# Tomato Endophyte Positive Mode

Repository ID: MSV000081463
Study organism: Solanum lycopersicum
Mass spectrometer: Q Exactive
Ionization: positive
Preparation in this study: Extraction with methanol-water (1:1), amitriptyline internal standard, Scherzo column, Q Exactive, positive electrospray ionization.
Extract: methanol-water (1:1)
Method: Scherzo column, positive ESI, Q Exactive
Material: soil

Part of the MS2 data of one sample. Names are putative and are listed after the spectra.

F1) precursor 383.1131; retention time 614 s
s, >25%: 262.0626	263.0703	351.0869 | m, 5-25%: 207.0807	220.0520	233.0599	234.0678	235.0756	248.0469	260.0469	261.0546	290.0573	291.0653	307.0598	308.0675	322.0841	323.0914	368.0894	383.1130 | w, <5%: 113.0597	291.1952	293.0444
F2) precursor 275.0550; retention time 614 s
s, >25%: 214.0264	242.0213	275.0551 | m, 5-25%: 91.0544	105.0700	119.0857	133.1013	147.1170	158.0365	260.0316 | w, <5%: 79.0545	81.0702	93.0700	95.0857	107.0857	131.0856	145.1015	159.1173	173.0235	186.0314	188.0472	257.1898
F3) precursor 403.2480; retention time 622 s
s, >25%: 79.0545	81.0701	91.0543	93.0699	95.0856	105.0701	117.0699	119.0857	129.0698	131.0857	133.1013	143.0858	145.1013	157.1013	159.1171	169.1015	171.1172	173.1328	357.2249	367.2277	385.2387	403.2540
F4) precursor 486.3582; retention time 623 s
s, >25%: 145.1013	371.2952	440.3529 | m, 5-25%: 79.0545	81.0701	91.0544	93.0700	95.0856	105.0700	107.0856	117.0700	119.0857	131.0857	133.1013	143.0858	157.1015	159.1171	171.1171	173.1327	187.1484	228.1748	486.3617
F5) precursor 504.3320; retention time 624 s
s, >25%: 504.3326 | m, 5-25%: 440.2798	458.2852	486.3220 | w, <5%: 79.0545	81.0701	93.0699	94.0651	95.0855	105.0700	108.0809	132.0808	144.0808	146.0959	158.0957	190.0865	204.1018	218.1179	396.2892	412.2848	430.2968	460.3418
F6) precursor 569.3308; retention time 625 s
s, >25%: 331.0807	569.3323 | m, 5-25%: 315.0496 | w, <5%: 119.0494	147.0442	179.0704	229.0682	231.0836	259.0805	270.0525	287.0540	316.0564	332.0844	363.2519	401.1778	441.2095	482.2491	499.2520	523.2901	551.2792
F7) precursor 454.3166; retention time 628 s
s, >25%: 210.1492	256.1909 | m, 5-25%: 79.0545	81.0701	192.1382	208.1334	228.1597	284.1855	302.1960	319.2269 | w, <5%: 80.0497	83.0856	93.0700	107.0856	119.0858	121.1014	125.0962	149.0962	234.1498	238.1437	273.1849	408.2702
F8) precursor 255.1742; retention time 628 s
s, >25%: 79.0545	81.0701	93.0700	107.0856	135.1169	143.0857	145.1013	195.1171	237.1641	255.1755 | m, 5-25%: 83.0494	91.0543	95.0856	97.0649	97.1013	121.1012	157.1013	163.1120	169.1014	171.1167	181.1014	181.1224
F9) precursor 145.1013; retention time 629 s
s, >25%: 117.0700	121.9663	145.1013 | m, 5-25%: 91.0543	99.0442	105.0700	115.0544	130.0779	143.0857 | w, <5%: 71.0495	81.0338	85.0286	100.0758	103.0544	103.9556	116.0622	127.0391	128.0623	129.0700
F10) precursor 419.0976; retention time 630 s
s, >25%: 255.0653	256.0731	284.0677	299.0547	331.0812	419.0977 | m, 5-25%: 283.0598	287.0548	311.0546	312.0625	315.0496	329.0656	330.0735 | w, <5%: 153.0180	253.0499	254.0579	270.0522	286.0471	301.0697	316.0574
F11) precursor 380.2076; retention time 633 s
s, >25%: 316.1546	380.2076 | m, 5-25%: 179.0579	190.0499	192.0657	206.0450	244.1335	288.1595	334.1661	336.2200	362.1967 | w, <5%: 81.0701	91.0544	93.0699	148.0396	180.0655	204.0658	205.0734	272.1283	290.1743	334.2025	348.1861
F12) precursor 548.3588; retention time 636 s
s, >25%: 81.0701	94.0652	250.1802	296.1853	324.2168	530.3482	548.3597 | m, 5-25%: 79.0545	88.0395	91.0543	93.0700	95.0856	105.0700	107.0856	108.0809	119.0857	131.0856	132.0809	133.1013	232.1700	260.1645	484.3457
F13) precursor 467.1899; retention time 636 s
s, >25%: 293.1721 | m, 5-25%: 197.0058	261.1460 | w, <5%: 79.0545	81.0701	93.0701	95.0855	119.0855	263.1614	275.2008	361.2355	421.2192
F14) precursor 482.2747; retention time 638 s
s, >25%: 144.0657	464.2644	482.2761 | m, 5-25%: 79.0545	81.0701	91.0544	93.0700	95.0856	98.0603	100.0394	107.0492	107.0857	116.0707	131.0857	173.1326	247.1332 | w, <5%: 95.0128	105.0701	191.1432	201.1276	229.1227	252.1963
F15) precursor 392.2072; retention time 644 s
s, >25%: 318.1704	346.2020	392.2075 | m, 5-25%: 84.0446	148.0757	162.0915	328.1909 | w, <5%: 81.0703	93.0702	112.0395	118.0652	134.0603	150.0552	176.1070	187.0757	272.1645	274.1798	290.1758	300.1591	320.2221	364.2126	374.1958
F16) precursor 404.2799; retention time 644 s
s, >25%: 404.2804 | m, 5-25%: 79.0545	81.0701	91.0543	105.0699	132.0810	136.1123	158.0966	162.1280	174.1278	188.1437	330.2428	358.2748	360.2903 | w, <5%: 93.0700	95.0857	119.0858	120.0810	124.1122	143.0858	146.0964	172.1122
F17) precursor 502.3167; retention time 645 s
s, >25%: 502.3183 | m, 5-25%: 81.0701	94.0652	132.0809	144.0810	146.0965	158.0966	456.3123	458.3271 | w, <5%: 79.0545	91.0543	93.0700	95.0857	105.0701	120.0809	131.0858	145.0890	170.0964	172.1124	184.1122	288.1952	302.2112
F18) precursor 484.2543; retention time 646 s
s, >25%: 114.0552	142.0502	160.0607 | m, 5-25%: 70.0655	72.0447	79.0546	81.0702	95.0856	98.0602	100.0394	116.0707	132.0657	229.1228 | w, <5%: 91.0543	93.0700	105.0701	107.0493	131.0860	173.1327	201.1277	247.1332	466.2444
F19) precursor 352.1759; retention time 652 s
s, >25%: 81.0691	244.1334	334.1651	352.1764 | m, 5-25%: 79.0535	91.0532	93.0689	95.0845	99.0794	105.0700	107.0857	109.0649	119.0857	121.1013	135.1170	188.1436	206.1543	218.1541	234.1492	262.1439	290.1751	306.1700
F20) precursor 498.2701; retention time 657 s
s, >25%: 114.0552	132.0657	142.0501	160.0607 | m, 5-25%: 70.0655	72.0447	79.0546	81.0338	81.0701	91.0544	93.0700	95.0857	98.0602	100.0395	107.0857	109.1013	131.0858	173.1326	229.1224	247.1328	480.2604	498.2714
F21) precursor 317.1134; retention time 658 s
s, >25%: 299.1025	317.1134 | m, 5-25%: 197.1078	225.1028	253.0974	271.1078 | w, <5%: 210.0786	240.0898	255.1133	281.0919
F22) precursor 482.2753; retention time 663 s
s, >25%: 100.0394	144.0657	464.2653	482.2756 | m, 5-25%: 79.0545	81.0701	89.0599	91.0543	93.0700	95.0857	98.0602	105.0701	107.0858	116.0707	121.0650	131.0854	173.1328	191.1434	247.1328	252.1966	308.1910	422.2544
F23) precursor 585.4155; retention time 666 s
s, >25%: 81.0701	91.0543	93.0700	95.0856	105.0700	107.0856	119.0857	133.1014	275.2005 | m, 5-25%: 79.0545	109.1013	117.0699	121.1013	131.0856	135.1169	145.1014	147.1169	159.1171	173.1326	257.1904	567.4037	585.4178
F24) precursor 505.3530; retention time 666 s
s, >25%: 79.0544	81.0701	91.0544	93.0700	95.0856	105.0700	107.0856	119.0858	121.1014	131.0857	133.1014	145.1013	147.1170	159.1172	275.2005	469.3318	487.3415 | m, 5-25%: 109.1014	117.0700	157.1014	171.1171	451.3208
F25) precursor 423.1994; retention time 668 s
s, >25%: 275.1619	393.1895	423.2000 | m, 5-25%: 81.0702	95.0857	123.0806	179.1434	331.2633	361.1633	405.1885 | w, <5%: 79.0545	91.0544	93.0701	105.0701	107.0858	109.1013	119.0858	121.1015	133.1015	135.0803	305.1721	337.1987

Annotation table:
F1 (383.1131): Composition C21H19O7+; not identified further.
Annotated peaks: 113.0597: C6H9O2+ | 207.0807: C15H11O+ (loss of C6H8O6) | 233.0599: C16H9O2+ (loss of C5H10O5) | 234.0678: C16H10O2+• | 235.0756: C16H11O2+ (loss of C5H8O5) | 261.0546: C17H9O3+ (loss of C4H10O4) | 262.0626: C17H10O3+• | 263.0703: C17H11O3+ (loss of C4H8O4) | 290.0573: C18H10O4+• | 291.0653: C18H11O4+ (loss of C3H8O3) | 293.0444: C17H9O5+ (loss of C4H10O2) | 307.0598: C18H11O5+ (loss of C3H8O2) | 308.0675: C18H12O5+• | 323.0914: C19H15O5+ (loss of C2H4O2) | 351.0869: C20H15O6+ (loss of CH4O) | 383.1130: C21H19O7+ precursor
F2 (275.0550): Ion C14H11O6+, likely [M+H]+ of C14H10O6; structure open.
Annotated peaks: 79.0545: C6H7+ (loss of C8H4O6) | 91.0544: C7H7+ (loss of C7H4O6) | 158.0365: C10H6O2+• | 260.0316: C13H8O6+• | 275.0551: C14H11O6+ precursor
F3 (403.2480): Composition C24H35O5+; not identified further.
Annotated peaks: 79.0545: C6H7+ | 81.0701: C6H9+ | 91.0543: C7H7+ | 93.0699: C7H9+ | 95.0856: C7H11+ | 105.0701: C8H9+ | 117.0699: C9H9+ | 119.0857: C9H11+ | 129.0698: C10H9+ | 131.0857: C10H11+ | 133.1013: C10H13+ | 143.0858: C11H11+ | 145.1013: C11H13+ | 157.1013: C12H13+ | 159.1171: C12H15+ | 169.1015: C13H13+ | 171.1172: C13H15+ | 173.1328: C13H17+ | 367.2277: C24H31O3+ (loss of 2 H2O) | 385.2387: C24H33O4+ (loss of H2O)
F4 (486.3582): Composition C30H48NO4+; not identified further. Confidence 0.99.
Annotated peaks: 79.0545: C6H7+ | 81.0701: C6H9+ | 91.0544: C7H7+ | 93.0700: C7H9+ | 95.0856: C7H11+ | 105.0700: C8H9+ | 107.0856: C8H11+ | 117.0700: C9H9+ | 119.0857: C9H11+ | 131.0857: C10H11+ | 133.1013: C10H13+ | 143.0858: C11H11+ | 145.1013: C11H13+ | 157.1015: C12H13+ | 159.1171: C12H15+ | 171.1171: C13H15+ | 173.1327: C13H17+ | 187.1484: C14H19+ | 228.1748: C16H22N+ | 371.2952: C25H39O2+ (loss of C5H9NO2) | 440.3529: C29H46NO2+ (loss of CH2O2) | 486.3617: C30H48NO4+ precursor
F5 (504.3320): Composition C29H46NO6+; not identified further.
Annotated peaks: 79.0545: C6H7+ | 81.0701: C6H9+ | 93.0699: C7H9+ | 94.0651: C6H8N+ | 95.0855: C7H11+ | 105.0700: C8H9+ | 108.0809: C7H10N+ | 132.0808: C9H10N+ | 144.0808: C10H10N+ | 146.0959: C10H12N+ | 158.0957: C11H12N+ | 190.0865: C11H12NO2+ | 204.1018: C12H14NO2+ | 218.1179: C13H16NO2+ | 396.2892: C26H38NO2+ (loss of C3H8O4) | 412.2848: C26H38NO3+ (loss of C3H8O3) | 430.2968: C26H40NO4+ (loss of C3H6O2) | 440.2798: C27H38NO4+ (loss of C2H8O2) | 460.3418: C28H46NO4+ (loss of CO2) | 486.3220: C29H44NO5+ (loss of H2O) | 504.3326: C29H46NO6+ precursor
F6 (569.3308): Unknown.
F7 (454.3166): Composition C25H44NO6+; not identified further. Confidence 0.97.
Annotated peaks: 79.0545: C6H7+ | 80.0497: C5H6N+ | 81.0701: C6H9+ | 93.0700: C7H9+ | 107.0856: C8H11+ | 121.1014: C9H13+ | 125.0962: C8H13O+ | 192.1382: C12H18NO+ | 208.1334: C12H18NO2+ | 210.1492: C12H20NO2+ | 228.1597: C12H22NO3+ | 234.1498: C14H20NO2+ | 238.1437: C13H20NO3+ | 256.1909: C14H26NO3+ (loss of C11H18O3) | 284.1855: C15H26NO4+ (loss of C10H18O2) | 302.1960: C15H28NO5+ (loss of C10H16O) | 319.2269: C20H31O3+ (loss of C5H13NO3)
F8 (255.1742): Composition C18H23O+; not identified further. Confidence 1.00.
Annotated peaks: 79.0545: C6H7+ (loss of C12H16O) | 81.0701: C6H9+ (loss of C12H14O) | 83.0494: C5H7O+ (loss of C13H16) | 91.0543: C7H7+ (loss of C11H16O) | 93.0700: C7H9+ (loss of C11H14O) | 95.0856: C7H11+ (loss of C11H12O) | 97.0649: C6H9O+ (loss of C12H14) | 97.1013: C7H13+ (loss of C11H10O) | 107.0856: C8H11+ (loss of C10H12O) | 121.1012: C9H13+ (loss of C9H10O) | 135.1169: C10H15+ (loss of C8H8O) | 143.0857: C11H11+ (loss of C7H12O) | 145.1013: C11H13+ (loss of C7H10O) | 157.1013: C12H13+ (loss of C6H10O) | 163.1120: C11H15O+ (loss of C7H8) | 169.1014: C13H13+ (loss of C5H10O) | 171.1167: C13H15+ (loss of C5H8O) | 181.1014: C14H13+ (loss of C4H10O) | 195.1171: C15H15+ (loss of C3H8O) | 237.1641: C18H21+ (loss of H2O) | 255.1755: C18H23O+ precursor
F9 (145.1013): Composition C11H13+; not identified further. Confidence 1.00.
Annotated peaks: 91.0543: C7H7+ (loss of C4H6) | 103.0544: C8H7+ (loss of C3H6) | 105.0700: C8H9+ (loss of C3H4) | 115.0544: C9H7+ (loss of C2H6) | 117.0700: C9H9+ (loss of C2H4) | 129.0700: C10H9+ (loss of CH4) | 130.0779: C10H10+• | 145.1013: C11H13+ precursor
F10 (419.0976): Composition C20H19O10+; not identified further. Confidence 0.95.
Annotated peaks: 255.0653: C15H11O4+ (loss of C5H8O6) | 256.0731: C15H12O4+• | 283.0598: C16H11O5+ (loss of C4H8O5) | 284.0677: C16H12O5+• | 287.0548: C15H11O6+ (loss of C5H8O4) | 299.0547: C16H11O6+ (loss of C4H8O4) | 311.0546: C17H11O6+ (loss of C3H8O4) | 312.0625: C17H12O6+• | 315.0496: C16H11O7+ (loss of C4H8O3) | 329.0656: C17H13O7+ (loss of C3H6O3) | 330.0735: C17H14O7+• | 331.0812: C17H15O7+ (loss of C3H4O3) | 419.0977: C20H19O10+ precursor
F11 (380.2076): Composition C20H30NO6+; not identified further. Confidence 1.00.
Annotated peaks: 81.0701: C6H9+ | 91.0544: C7H7+ | 148.0396: C8H6NO2+ | 180.0655: C9H10NO3+ | 190.0499: C10H8NO3+ (loss of C10H22O3) | 192.0657: C10H10NO3+ (loss of C10H20O3) | 204.0658: C11H10NO3+ (loss of C9H20O3) | 206.0450: C10H8NO4+ (loss of C10H22O2) | 244.1335: C15H18NO2+ (loss of C5H12O4) | 288.1595: C17H22NO3+ (loss of C3H8O3) | 290.1743: C17H24NO3+ (loss of C3H6O3) | 316.1546: C18H22NO4+ (loss of C2H8O2) | 334.1661: C18H24NO5+ (loss of C2H6O) | 334.2025: C19H28NO4+ (loss of CH2O2) | 362.1967: C20H28NO5+ (loss of H2O) | 380.2076: C20H30NO6+ precursor
F12 (548.3588): Best ion formula, uncertain: C31H50NO7+. Confidence 0.76.
Annotated peaks: 79.0545: C6H7+ | 81.0701: C6H9+ | 88.0395: C3H6NO2+ | 91.0543: C7H7+ | 93.0700: C7H9+ | 94.0652: C6H8N+ | 95.0856: C7H11+ | 105.0700: C8H9+ | 107.0856: C8H11+ | 108.0809: C7H10N+ | 119.0857: C9H11+ | 131.0856: C10H11+ | 132.0809: C9H10N+ | 133.1013: C10H13+ | 232.1700: C15H22NO+ | 250.1802: C15H24NO2+ | 260.1645: C16H22NO2+ | 296.1853: C16H26NO4+ | 324.2168: C18H30NO4+ | 530.3482: C31H48NO6+ (loss of H2O) | 548.3597: C31H50NO7+ precursor
F13 (467.1899): Ion C21H32NaO10+, likely [M+Na]+ of C21H32O10; structure open. Confidence 0.96.
Annotated peaks: 197.0058: C6H6NaO6+ | 261.1460: C14H22NaO3+ | 293.1721: C15H26NaO4+ (loss of C6H6O6)
F14 (482.2747): Composition C25H40NO8+; not identified further.
Annotated peaks: 79.0545: C6H7+ | 81.0701: C6H9+ | 91.0544: C7H7+ | 93.0700: C7H9+ | 95.0856: C7H11+ | 98.0603: C5H8NO+ | 100.0394: C4H6NO2+ | 105.0701: C8H9+ | 107.0492: C7H7O+ | 107.0857: C8H11+ | 116.0707: C5H10NO2+ | 131.0857: C10H11+ | 144.0657: C6H10NO3+ | 173.1326: C13H17+ | 191.1432: C13H19O+ | 201.1276: C14H17O+ | 229.1227: C15H17O2+ | 247.1332: C15H19O3+ | 252.1963: C15H26NO2+ | 464.2644: C25H38NO7+ (loss of H2O) | 482.2761: C25H40NO8+ precursor
F15 (392.2072): Ion C21H30NO6+, likely [M+H]+ of C21H29NO6; structure open.
Annotated peaks: 81.0703: C6H9+ | 84.0446: C4H6NO+ | 93.0702: C7H9+ | 112.0395: C5H6NO2+ | 118.0652: C8H8N+ | 134.0603: C8H8NO+ | 148.0757: C9H10NO+ | 150.0552: C8H8NO2+ | 162.0915: C10H12NO+ | 176.1070: C11H14NO+ | 187.0757: C12H11O2+ | 272.1645: C17H22NO2+ (loss of C4H8O4) | 274.1798: C17H24NO2+ (loss of C4H6O4) | 290.1758: C17H24NO3+ (loss of C4H6O3) | 300.1591: C18H22NO3+ (loss of C3H8O3) | 318.1704: C18H24NO4+ (loss of C3H6O2) | 320.2221: C19H30NO3+ (loss of C2O3) | 328.1909: C20H26NO3+ (loss of CH2O2 + H2O) | 346.2020: C20H28NO4+ (loss of CH2O2) | 364.2126: C20H30NO5+ (loss of CO) | 374.1958: C21H28NO5+ (loss of H2O) | 392.2075: C21H30NO6+ precursor
F16 (404.2799): Ion C24H38NO4+, likely [M+H]+ of C24H37NO4; structure open. Confidence 0.85.
Annotated peaks: 79.0545: C6H7+ | 81.0701: C6H9+ | 91.0543: C7H7+ | 93.0700: C7H9+ | 95.0857: C7H11+ | 105.0699: C8H9+ | 119.0858: C9H11+ | 120.0810: C8H10N+ | 124.1122: C8H14N+ | 132.0810: C9H10N+ | 136.1123: C9H14N+ | 143.0858: C11H11+ | 146.0964: C10H12N+ | 158.0966: C11H12N+ | 162.1280: C11H16N+ | 172.1122: C12H14N+ | 174.1278: C12H16N+ | 188.1437: C13H18N+ | 330.2428: C21H32NO2+ (loss of C3H6O2) | 358.2748: C23H36NO2+ (loss of CH2O2) | 360.2903: C23H38NO2+ (loss of CO2) | 404.2804: C24H38NO4+ precursor
F17 (502.3167): Composition C29H44NO6+; not identified further. Confidence 0.98.
Annotated peaks: 79.0545: C6H7+ | 81.0701: C6H9+ | 91.0543: C7H7+ | 93.0700: C7H9+ | 94.0652: C6H8N+ | 95.0857: C7H11+ | 105.0701: C8H9+ | 120.0809: C8H10N+ | 131.0858: C10H11+ | 132.0809: C9H10N+ | 144.0810: C10H10N+ | 145.0890: C10H11N+• | 146.0965: C10H12N+ | 158.0966: C11H12N+ | 170.0964: C12H12N+ | 172.1124: C12H14N+ | 184.1122: C13H14N+ | 288.1952: C18H26NO2+ | 302.2112: C19H28NO2+ | 456.3123: C28H42NO4+ (loss of CH2O2) | 458.3271: C28H44NO4+ (loss of CO2) | 502.3183: C29H44NO6+ precursor
F18 (484.2543): Best ion formula, uncertain: C24H38NO9+. Confidence 0.76.
Annotated peaks: 70.0655: C4H8N+ | 72.0447: C3H6NO+ | 79.0546: C6H7+ | 81.0702: C6H9+ | 91.0543: C7H7+ | 93.0700: C7H9+ | 95.0856: C7H11+ | 98.0602: C5H8NO+ | 100.0394: C4H6NO2+ | 105.0701: C8H9+ | 107.0493: C7H7O+ | 114.0552: C5H8NO2+ | 116.0707: C5H10NO2+ | 131.0860: C10H11+ | 132.0657: C5H10NO3+ | 142.0502: C6H8NO3+ | 160.0607: C6H10NO4+ | 173.1327: C13H17+ | 201.1277: C14H17O+ | 229.1228: C15H17O2+ | 247.1332: C15H19O3+ | 466.2444: C24H36NO8+ (loss of H2O)
F19 (352.1759): Composition C18H26NO6+; not identified further. Confidence 0.96.
Annotated peaks: 79.0535: C6H7+ | 81.0691: C6H9+ | 105.0700: C8H9+ | 107.0857: C8H11+ | 109.0649: C7H9O+ | 119.0857: C9H11+ | 121.1013: C9H13+ | 135.1170: C10H15+ | 188.1436: C13H18N+ (loss of C5H8O6) | 206.1543: C13H20NO+ (loss of C5H6O5) | 218.1541: C14H20NO+ (loss of C4H6O5) | 234.1492: C14H20NO2+ (loss of C4H6O4) | 244.1334: C15H18NO2+ (loss of C3H8O4) | 262.1439: C15H20NO3+ (loss of C3H6O3) | 290.1751: C17H24NO3+ (loss of CH2O3) | 306.1700: C17H24NO4+ (loss of CH2O2) | 334.1651: C18H24NO5+ (loss of H2O) | 352.1764: C18H26NO6+ precursor
F20 (498.2701): Best ion formula, uncertain: C25H40NO9+. Confidence 0.86.
Annotated peaks: 70.0655: C4H8N+ | 72.0447: C3H6NO+ | 79.0546: C6H7+ | 81.0338: C5H5O+ | 81.0701: C6H9+ | 91.0544: C7H7+ | 93.0700: C7H9+ | 95.0857: C7H11+ | 98.0602: C5H8NO+ | 100.0395: C4H6NO2+ | 107.0857: C8H11+ | 109.1013: C8H13+ | 114.0552: C5H8NO2+ | 131.0858: C10H11+ | 132.0657: C5H10NO3+ | 142.0501: C6H8NO3+ | 160.0607: C6H10NO4+ | 173.1326: C13H17+ | 229.1224: C15H17O2+ | 247.1328: C15H19O3+ | 480.2604: C25H38NO8+ (loss of H2O) | 498.2714: C25H40NO9+ precursor
F21 (317.1134): Composition C16H17N2O5+; not identified further.
Annotated peaks: 197.1078: C13H13N2+ (loss of C3H4O5) | 225.1028: C14H13N2O+ (loss of C2H4O4) | 253.0974: C15H13N2O2+ (loss of CH2O2 + H2O) | 255.1133: C15H15N2O2+ (loss of CH2O3) | 271.1078: C15H15N2O3+ (loss of CH2O2) | 299.1025: C16H15N2O4+ (loss of H2O) | 317.1134: C16H17N2O5+ precursor
F22 (482.2753): Composition C25H40NO8+; not identified further.
Annotated peaks: 79.0545: C6H7+ | 81.0701: C6H9+ | 89.0599: C4H9O2+ | 91.0543: C7H7+ | 93.0700: C7H9+ | 95.0857: C7H11+ | 98.0602: C5H8NO+ | 100.0394: C4H6NO2+ | 105.0701: C8H9+ | 107.0858: C8H11+ | 116.0707: C5H10NO2+ | 121.0650: C8H9O+ | 131.0854: C10H11+ | 144.0657: C6H10NO3+ | 173.1328: C13H17+ | 191.1434: C13H19O+ | 247.1328: C15H19O3+ | 252.1966: C15H26NO2+ | 422.2544: C23H36NO6+ (loss of C2H4O2) | 464.2653: C25H38NO7+ (loss of H2O) | 482.2756: C25H40NO8+ precursor
F23 (585.4155): Composition C36H57O6+; not identified further.
Annotated peaks: 79.0545: C6H7+ | 81.0701: C6H9+ | 91.0543: C7H7+ | 93.0700: C7H9+ | 95.0856: C7H11+ | 105.0700: C8H9+ | 107.0856: C8H11+ | 109.1013: C8H13+ | 117.0699: C9H9+ | 119.0857: C9H11+ | 121.1013: C9H13+ | 131.0856: C10H11+ | 133.1014: C10H13+ | 135.1169: C10H15+ | 145.1014: C11H13+ | 147.1169: C11H15+ | 159.1171: C12H15+ | 173.1326: C13H17+ | 257.1904: C18H25O+ | 275.2005: C18H27O2+ | 567.4037: C36H55O5+ (loss of H2O) | 585.4178: C36H57O6+ precursor
F24 (505.3530): Composition C30H49O6+; not identified further.
Annotated peaks: 79.0544: C6H7+ | 81.0701: C6H9+ | 91.0544: C7H7+ | 93.0700: C7H9+ | 95.0856: C7H11+ | 105.0700: C8H9+ | 107.0856: C8H11+ | 109.1014: C8H13+ | 117.0700: C9H9+ | 119.0858: C9H11+ | 121.1014: C9H13+ | 131.0857: C10H11+ | 133.1014: C10H13+ | 145.1013: C11H13+ | 147.1170: C11H15+ | 157.1014: C12H13+ | 159.1172: C12H15+ | 171.1171: C13H15+ | 275.2005: C18H27O2+ | 451.3208: C30H43O3+ (loss of 3 H2O) | 469.3318: C30H45O4+ (loss of 2 H2O) | 487.3415: C30H47O5+ (loss of H2O)
F25 (423.1994): Ion C20H32NaO8+, likely [M+Na]+ of C20H32O8; structure open.
Annotated peaks: 79.0545: C6H7+ | 81.0702: C6H9+ | 91.0544: C7H7+ | 93.0701: C7H9+ | 95.0857: C7H11+ | 105.0701: C8H9+ | 107.0858: C8H11+ | 109.1013: C8H13+ | 119.0858: C9H11+ | 121.1015: C9H13+ | 123.0806: C8H11O+ | 133.1015: C10H13+ | 135.0803: C9H11O+ | 179.1434: C12H19O+ | 275.1619: C15H24NaO3+ (loss of C5H8O5) | 305.1721: C16H26NaO4+ (loss of C4H6O4) | 337.1987: C17H30NaO5+ (loss of C3H2O3) | 361.1633: C18H26NaO6+ (loss of C2H6O2) | 393.1895: C19H30NaO7+ (loss of CH2O) | 405.1885: C20H30NaO7+ (loss of H2O) | 423.2000: C20H32NaO8+ precursor
